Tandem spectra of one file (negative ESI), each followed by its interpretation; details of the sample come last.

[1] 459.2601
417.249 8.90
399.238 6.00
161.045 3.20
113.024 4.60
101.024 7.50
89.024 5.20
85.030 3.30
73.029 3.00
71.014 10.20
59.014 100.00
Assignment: Ion formula C23H39O9-; adduct and structure open. Collision energy 27.5.
Annotated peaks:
- 59.014 C2H3O2-
- 71.014 C3H3O2-
- 89.024 C3H5O3-
- 101.024 C4H5O3-
- 113.024 C5H5O3-

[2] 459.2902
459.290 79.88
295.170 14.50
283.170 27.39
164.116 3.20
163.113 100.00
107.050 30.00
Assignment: Ion C31H39O3-, likely [M-H]- of C31H40O3; structure open. Collision energy 27.5.
Candidates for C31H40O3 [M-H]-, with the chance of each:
- Cc1cc(Cc2cc(C)cc(C(C)(C)C)c2O)c(O)c(Cc2cc(C)cc(C(C)(C)C)c2O)c1 0.48
- CCCCc1cc(C)cc(Cc2cc(C)cc(Cc3cc(C)cc(CCCC)c3O)c2O)c1O 0.05
- something else 0.47
Annotated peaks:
- 107.050 C7H7O-
- 163.113 C11H15O-
- 459.290 precursor

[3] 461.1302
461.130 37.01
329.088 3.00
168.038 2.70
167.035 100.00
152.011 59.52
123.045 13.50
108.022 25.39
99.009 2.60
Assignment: Ion C19H25O13-, likely [M-H]- of C19H26O13; structure open. Class: Tannins. Collision energy 27.5.
Candidates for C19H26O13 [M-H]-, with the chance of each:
- COc1cc(C(=O)OC2OC(CO)C(O)C(O)C2OC2OCC(O)(CO)C2O)ccc1O 0.09
- COc1cc(C(=O)O)ccc1OC1OC(CO)C(O)C(O)C1OC1OCC(O)(CO)C1O (in silico) 0.06
- something else 0.85
Annotated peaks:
- 108.022 C6H4O2-•
- 123.045 C7H7O2-
- 152.011 C7H4O4-•
- 167.035 C8H7O4-
- 461.130 precursor

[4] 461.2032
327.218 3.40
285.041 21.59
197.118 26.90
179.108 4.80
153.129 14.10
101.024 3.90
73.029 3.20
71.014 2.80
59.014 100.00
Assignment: Ion formula C21H33O11-; adduct and structure open. Collision energy 27.5.
Annotated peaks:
- 59.014 C2H3O2-
- 153.129 C10H17O-
- 179.108 C11H15O2-
- 197.118 C11H17O3-

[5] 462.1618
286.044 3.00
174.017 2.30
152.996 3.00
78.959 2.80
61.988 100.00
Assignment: Unknown. Collision energy 27.5.

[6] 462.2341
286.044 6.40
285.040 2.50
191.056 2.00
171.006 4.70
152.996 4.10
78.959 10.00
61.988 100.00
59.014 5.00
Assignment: Unassigned. Collision energy 27.5.

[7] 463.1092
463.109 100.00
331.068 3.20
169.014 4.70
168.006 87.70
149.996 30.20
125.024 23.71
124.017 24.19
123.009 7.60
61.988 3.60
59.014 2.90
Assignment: Ion C18H23O14-, likely [M-H]- of C18H24O14; structure open. Collision energy 27.5.
Annotated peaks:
- 124.017 C6H4O3-•
- 125.024 C6H5O3-
- 168.006 C7H4O5-•
- 463.109 precursor

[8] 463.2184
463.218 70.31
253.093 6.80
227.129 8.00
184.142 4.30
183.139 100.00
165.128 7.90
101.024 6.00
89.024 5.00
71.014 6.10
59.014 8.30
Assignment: Ion C21H35O11-, likely [M-H]- of C21H36O11; structure open. Collision energy 27.5.
Annotated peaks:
- 59.014 C2H3O2-
- 71.014 C3H3O2-
- 89.024 C3H5O3-
- 101.024 C4H5O3-
- 165.128 C11H17O-
- 183.139 C11H19O2-
- 227.129 C12H19O4-
- 253.093 C9H17O8-
- 463.218 precursor

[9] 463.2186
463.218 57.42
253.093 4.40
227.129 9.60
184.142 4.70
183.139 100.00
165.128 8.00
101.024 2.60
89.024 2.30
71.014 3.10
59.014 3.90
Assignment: Ion C21H35O11-, likely [M-H]- of C21H36O11; structure open. Collision energy 27.5.
Annotated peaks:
- 165.128 C11H17O-
- 183.139 C11H19O2-
- 227.129 C12H19O4-
- 463.218 precursor

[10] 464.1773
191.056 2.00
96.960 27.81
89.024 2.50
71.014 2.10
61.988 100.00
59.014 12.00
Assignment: No confident match or formula. Collision energy 27.5.

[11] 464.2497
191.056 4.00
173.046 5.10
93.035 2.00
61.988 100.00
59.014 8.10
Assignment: Precursor ion composition C21H38NO10-; no structure assigned. Collision energy 27.5.
Annotated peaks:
- 59.014 C2H3O2-
- 173.046 C7H9O5-
- 191.056 C7H11O6-

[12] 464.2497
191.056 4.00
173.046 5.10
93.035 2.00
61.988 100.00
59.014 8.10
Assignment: The ion is best explained as C21H38NO10-. Collision energy 27.5.
Annotated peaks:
- 59.014 C2H3O2-
- 173.046 C7H9O5-
- 191.056 C7H11O6-

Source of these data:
Study organism: Broussonetia papyrifera
MS platform: Q Exactive
Dataset: Reference metabolome of Broussonetia papyrifera, several tissues, redundant spectra removed
